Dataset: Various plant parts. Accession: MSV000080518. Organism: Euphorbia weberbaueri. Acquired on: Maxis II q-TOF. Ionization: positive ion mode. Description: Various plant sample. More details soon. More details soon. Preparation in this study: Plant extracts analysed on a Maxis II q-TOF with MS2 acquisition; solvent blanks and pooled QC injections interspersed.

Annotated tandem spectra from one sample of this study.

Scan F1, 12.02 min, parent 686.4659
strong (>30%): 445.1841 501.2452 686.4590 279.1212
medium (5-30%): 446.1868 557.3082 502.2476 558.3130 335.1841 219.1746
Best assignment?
Likely formula C40H60O8 ([M+NH4]+, ion C40H64NO8+).
Candidates for C40H60O8 [M+NH4]+, with the chance of each: CC(C)(C)c1cc(CCC(=O)OCC2(COC(=O)CCc3cc(C(C)(C)C)c(O)c(C(C)(C)C)c3)COCOC2)cc(C(C)(C)C)c1O (in silico): 15%; CC(COC=O)(COC(=O)CCc1cc(C(C)(C)C)c(O)c(C(C)(C)C)c1)COC(=O)CCc1cc(C(C)(C)C)c(O)c(C(C)(C)C)c1: 11%; something else: 74%
Peak formulas, by exact mass: 219.1746 = C15H23O+; 279.1212 = C15H19O5+; 335.1841 = C19H27O5+; 445.1841 = C24H29O8+; 501.2452 = C28H37O8+; 557.3082 = C32H45O8+; 686.4590 = C40H64NO8+ (precursor)

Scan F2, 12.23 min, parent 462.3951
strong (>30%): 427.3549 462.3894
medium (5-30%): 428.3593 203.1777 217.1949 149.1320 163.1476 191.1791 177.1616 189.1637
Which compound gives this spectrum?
Likely formula C29H48O3 ([M+NH4]+, ion C29H52NO3+).
Peak formulas, by exact mass: 149.1320 = C11H17+; 163.1476 = C12H19+; 177.1616 = C13H21+; 189.1637 = C14H21+; 191.1791 = C14H23+; 203.1777 = C15H23+; 217.1949 = C16H25+; 427.3549 = C29H47O2+; 462.3894 = C29H52NO3+ (precursor)

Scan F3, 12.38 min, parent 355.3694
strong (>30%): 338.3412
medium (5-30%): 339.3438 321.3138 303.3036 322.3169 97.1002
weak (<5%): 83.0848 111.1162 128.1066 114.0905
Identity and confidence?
Tentative composition C22H47N2O+.
Peak formulas, by exact mass: 83.0848 = C6H11+; 97.1002 = C7H13+; 111.1162 = C8H15+; 338.3412 = C22H44NO+
